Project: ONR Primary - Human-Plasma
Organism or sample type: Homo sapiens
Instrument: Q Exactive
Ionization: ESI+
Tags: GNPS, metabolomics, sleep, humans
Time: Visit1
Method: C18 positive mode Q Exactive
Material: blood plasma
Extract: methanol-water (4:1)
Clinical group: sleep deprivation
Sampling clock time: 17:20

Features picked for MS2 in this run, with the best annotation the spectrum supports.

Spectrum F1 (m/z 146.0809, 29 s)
strong (>30%): 146.0809 [C6H12NO3+ precursor] 130.0497 [C5H8NO3+ loss of CH4] 122.0192 119.0491 118.0863 [C5H12NO2+ loss of CO] 102.0551 [C4H8NO2+ loss of C2H4O] 100.0756 [C5H10NO+ loss of CH2O2] 84.0445 [C4H6NO+ loss of C2H6O2] 58.0655 [C3H8N+ loss of C3H4O3] 56.0499 [C3H6N+ loss of C3H6O3]
Call: The ion is C6H12NO3+. (p = 0.97)

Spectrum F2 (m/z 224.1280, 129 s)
strong (>30%): 224.1287 [C12H18NO3+ precursor] 206.1171 [C12H16NO2+ loss of H2O]
medium (5-30%): 165.0543 [C9H9O3+ loss of C3H9N] 148.0696 142.8578 113.1549 112.8983 104.9041 93.0701 [C7H9+ loss of C5H9NO3] 78.0589
Call: The ion is C12H18NO3+. (p = 1.00)

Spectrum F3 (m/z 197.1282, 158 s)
strong (>30%): 154.1224 [C9H16NO+ loss of HNCO] 137.0959 [C9H13O+ loss of CH4N2O] 113.9635
medium (5-30%): 133.9756 132.9760 131.9740 114.9651 109.1012 [C8H13+ loss of C2H4N2O2] 72.9374 67.0546 [C5H7+ loss of C5H10N2O2]
Call: The ion is C10H17N2O2+. (p = 0.97)

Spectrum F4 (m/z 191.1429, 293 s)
strong (>30%): 191.1427 [C13H19O+ precursor] 57.0703 [C4H9+ loss of C9H10O]
medium (5-30%): 173.1323 [C13H17+ loss of H2O] 167.9521 158.1085 [C12H14+•] 135.1158 [C10H15+ loss of C3H4O] 135.0800 [C9H11O+ loss of C4H8] 133.1011 [C10H13+ loss of C3H6O] 121.1012 [C9H13+ loss of C4H6O] 105.0698 [C8H9+ loss of C5H10O]
Call: The ion is C13H19O+. (p = 1.00)

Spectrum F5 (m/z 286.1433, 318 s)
strong (>30%): 286.1438 [C17H20NO3+ precursor] 240.9103 201.0546 [C12H9O3+ loss of C5H11N]
medium (5-30%): 222.8998 135.0445 [C8H7O2+ loss of C9H13NO]
weak (<5%): 67.9637
Call: The ion is C17H20NO3+. (p = 1.00)

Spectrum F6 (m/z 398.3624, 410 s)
strong (>30%): 340.3211 [C21H42NO2+ loss of C3H6O] 294.3140
medium (5-30%): 369.1892 348.1104 341.3261 104.8634 72.0809 [C4H10N+]
weak (<5%): 77.1032
Call: The ion is C24H48NO3+. (p = 0.96)

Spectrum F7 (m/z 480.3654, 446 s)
strong (>30%): 480.3661 [C26H51NNaO5+ precursor]
medium (5-30%): 292.2252 [C16H31NNaO2+ loss of C10H20O3]
weak (<5%): 445.2599 107.9578 63.0639
Call: The ion is C26H51NNaO5+. (p = 0.91)

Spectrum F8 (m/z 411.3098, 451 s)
strong (>30%): 129.0544 [C6H9O3+] 83.0492 [C5H7O+] 69.0338 [C4H5O+]
medium (5-30%): 411.3066 [C24H43O5+ precursor] 343.2219 111.0440 [C6H7O2+] 99.0439 [C5H7O2+] 83.0857 [C6H11+] 81.0336 [C5H5O+] 71.0495 [C4H7O+]
Call: The ion is C24H43O5+. (p = 0.93).
Possible structures (probability): Sorbitan monooleate, CCCCCCCCC=CCCCCCCCC(=O)OCC(O)C1OCC(O)C1O as [M+H-H2O]+: 0.30; CCCCCCCCC=CCCCCCCCC(=O)OC1COC2C(O)COC12 as [M+H]+: 0.15; CCCCCCCCC=CCCCCCCCC(=O)OC(CO)C1OCC(O)C1O as [M+H-H2O]+: 0.04; other: 0.51

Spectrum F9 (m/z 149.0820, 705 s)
strong (>30%): 149.0819 [C7H9N4+ precursor]
medium (5-30%): 126.0661 108.0556 [C5H6N3+ loss of C2H3N]
weak (<5%): 124.0758 122.0960 122.0709 [C6H8N3+ loss of HCN] 121.0759 109.0759 [C6H9N2+ loss of CN2] 80.0494 [C5H6N+ loss of C2H3N3] 67.0294 [C3H3N2+ loss of C4H6N2]
Call: The ion is C7H9N4+. (p = 1.00)
